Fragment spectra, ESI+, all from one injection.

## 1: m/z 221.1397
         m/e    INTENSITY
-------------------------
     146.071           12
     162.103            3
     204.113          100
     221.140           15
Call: Likely formula C11H16N4O ([M+H]+, ion C11H17N4O+). tR 41 s.
Annotated peaks: 221.140 = precursor | 204.113 = C11H14N3O+ loss of NH3 | 146.071 = C8H8N3+ loss of C3H9NO

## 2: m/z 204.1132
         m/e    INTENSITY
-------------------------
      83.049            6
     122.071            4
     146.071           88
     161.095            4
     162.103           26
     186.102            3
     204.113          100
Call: Composition C11H14N3O+; not identified further. tR 41 s.
Annotated peaks: 204.113 = precursor | 162.103 = C9H12N3+ loss of C2H2O | 146.071 = C8H8N3+ loss of C3H6O | 122.071 = C6H8N3+ loss of C5H6O | 83.049 = C5H7O+

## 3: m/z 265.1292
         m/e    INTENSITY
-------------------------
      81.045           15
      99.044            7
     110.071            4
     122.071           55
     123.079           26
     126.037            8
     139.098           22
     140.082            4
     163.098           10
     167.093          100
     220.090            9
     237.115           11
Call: Likely formula C12H16N4O3 ([M+H]+, ion C12H17N4O3+). tR 67 s.
Annotated peaks: 167.093 = C7H11N4O+ loss of C5H6O2 | 163.098 = C8H11N4+ | 139.098 = C6H11N4+ | 123.079 = C6H9N3+• | 122.071 = C6H8N3+ | 99.044 = C5H7O2+ | 81.045 = C4H5N2+

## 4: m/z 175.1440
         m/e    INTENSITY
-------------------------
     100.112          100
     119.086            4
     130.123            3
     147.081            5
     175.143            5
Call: Likely formula C8H18N2O2 ([M+H]+, ion C8H19N2O2+). Class: Carboxylic acids and derivatives. tR 82 s.
Possible structures for C8H18N2O2 [M+H]+ (probability): 3-amino-2-hydroxyoctanamide, CCCCCC(N)C(O)C(N)=O: 9% | 6-aminohexyl 2-aminoacetate, NCCCCCCOC(=O)CN: 5% | none of these: 86%
Annotated peaks: 175.143 = precursor | 100.112 = C6H14N+ loss of C2H5NO2

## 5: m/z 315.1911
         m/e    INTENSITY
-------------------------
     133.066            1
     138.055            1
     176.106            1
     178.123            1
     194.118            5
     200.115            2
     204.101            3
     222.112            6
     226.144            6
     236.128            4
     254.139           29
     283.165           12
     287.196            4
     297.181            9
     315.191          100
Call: Best ion formula, uncertain: C15H27N2O5+. tR 201 s.
Annotated peaks: 315.191 = precursor | 297.181 = C15H25N2O4+ loss of H2O | 287.196 = C14H27N2O4+ loss of CO | 283.165 = C14H23N2O4+ loss of CH4O | 254.139 = C13H20NO4+ loss of C2H7NO | 236.128 = C13H18NO3+ loss of C2H9NO2 | 226.144 = C12H20NO3+ loss of C3H7NO2 | 222.112 = C12H16NO3+ loss of C3H11NO2 | 204.101 = C12H14NO2+ | 194.118 = C11H16NO2+ | 178.123 = C11H16NO+

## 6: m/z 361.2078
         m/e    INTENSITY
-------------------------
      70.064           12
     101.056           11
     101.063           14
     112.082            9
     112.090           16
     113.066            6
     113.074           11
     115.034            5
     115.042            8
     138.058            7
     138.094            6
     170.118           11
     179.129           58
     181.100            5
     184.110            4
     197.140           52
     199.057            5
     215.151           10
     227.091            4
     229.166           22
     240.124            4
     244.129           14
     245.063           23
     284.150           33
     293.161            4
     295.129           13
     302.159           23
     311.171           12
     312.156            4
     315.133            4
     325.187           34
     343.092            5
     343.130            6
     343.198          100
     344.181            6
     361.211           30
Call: Best ion formula, uncertain: C15H29N4O6+. tR 225 s.
Annotated peaks: 361.211 = precursor | 344.181 = C15H26N3O6+ loss of NH3 | 343.198 = C15H27N4O5+ loss of H2O | 325.187 = C15H25N4O4+ loss of 2 H2O | 311.171 = C14H23N4O4+ loss of CH6O2 | 302.159 = C14H24NO6+ loss of CH5N3 | 293.161 = C14H21N4O3+ loss of CH8O3 | 284.150 = C14H22NO5+ loss of CH7N3O | 244.129 = C10H18N3O4+ | 229.166 = C10H21N4O2+ | 215.151 = C9H19N4O2+ | 197.140 = C9H17N4O+ | 179.129 = C9H15N4+ | 170.118 = C9H16NO2+

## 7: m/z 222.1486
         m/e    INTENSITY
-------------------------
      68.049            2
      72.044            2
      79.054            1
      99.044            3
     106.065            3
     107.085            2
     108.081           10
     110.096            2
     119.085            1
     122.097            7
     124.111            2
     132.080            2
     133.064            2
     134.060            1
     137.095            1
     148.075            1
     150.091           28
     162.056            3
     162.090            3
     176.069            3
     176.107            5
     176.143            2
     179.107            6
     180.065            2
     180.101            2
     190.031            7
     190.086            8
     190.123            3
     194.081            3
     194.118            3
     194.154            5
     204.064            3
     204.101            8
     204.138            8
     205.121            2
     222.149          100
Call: Composition C13H20NO2+; not identified further. tR 234 s.
Annotated peaks: 222.149 = precursor | 205.121 = C13H17O2+ loss of NH3 | 204.138 = C13H18NO+ loss of H2O | 194.154 = C12H20NO+ loss of CO | 194.118 = C11H16NO2+ loss of C2H4 | 190.123 = C12H16NO+ loss of CH4O | 180.101 = C10H14NO2+ loss of C3H6 | 179.107 = C11H15O2+ loss of C2H5N | 176.143 = C12H18N+ loss of CH2O2 | 176.107 = C11H14NO+ loss of C2H6O | 162.090 = C10H12NO+ loss of C3H8O | 150.091 = C9H12NO+ loss of C4H8O | 137.095 = C9H13O+ loss of C4H7NO | 134.060 = C8H8NO+ loss of C5H12O | 133.064 = C9H9O+ loss of C4H11NO | 132.080 = C9H10N+ loss of C4H10O2 | 124.111 = C8H14N+ loss of C5H6O2 | 122.097 = C8H12N+ | 119.085 = C9H11+ | 110.096 = C7H12N+ | 108.081 = C7H10N+ | 107.085 = C8H11+ | 106.065 = C7H8N+ | 99.044 = C5H7O2+ | 79.054 = C6H7+ | 72.044 = C3H6NO+ | 68.049 = C4H6N+

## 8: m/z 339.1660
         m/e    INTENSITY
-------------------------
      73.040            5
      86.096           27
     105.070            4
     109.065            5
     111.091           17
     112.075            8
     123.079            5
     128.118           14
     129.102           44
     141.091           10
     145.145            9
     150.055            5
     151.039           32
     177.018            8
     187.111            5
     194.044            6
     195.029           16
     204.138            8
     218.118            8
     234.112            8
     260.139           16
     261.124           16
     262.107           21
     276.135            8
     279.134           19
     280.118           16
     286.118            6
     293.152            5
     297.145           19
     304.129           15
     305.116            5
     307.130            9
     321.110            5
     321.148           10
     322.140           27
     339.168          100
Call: Best ion formula, uncertain: C15H23N4O5+. tR 235 s.
Annotated peaks: 339.168 = precursor | 322.140 = C15H20N3O5+ loss of NH3 | 304.129 = C15H18N3O4+ loss of H2O + NH3 | 297.145 = C14H21N2O5+ loss of CH2N2 | 286.118 = C15H16N3O3+ loss of 2 H2O + NH3 | 280.118 = C14H18NO5+ loss of CH5N3 | 279.134 = C14H19N2O4+ loss of CH4N2O | 276.135 = C14H18N3O3+ loss of CH5NO2 | 262.107 = C14H16NO4+ loss of CH7N3O | 261.124 = C14H17N2O3+ loss of CH6N2O2 | 260.139 = C14H18N3O2+ loss of CH5NO3 | 234.112 = C13H16NO3+ | 218.118 = C13H16NO2+ | 204.138 = C13H18NO+ | 195.029 = C9H7O5+ | 194.044 = C9H8NO4+ | 187.111 = C11H13N3+• | 177.018 = C9H5O4+ | 151.039 = C8H7O3+ | 150.055 = C8H8NO2+ | 145.145 = C6H17N4+ | 141.091 = C8H13O2+ | 129.102 = C6H13N2O+ | 128.118 = C6H14N3+ | 112.075 = C6H10NO+ | 111.091 = C6H11N2+ | 109.065 = C7H9O+ | 105.070 = C8H9+ | 86.096 = C5H12N+ | 73.040 = C2H5N2O+

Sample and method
Source given for the study: environmental samples
MS platform: Q Exactive
Preparation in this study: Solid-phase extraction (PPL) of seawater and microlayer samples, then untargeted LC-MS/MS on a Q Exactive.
Setting: seaspray mesocosm
Extract: solid-phase extraction (PPL)
Material: total organic matter
Title: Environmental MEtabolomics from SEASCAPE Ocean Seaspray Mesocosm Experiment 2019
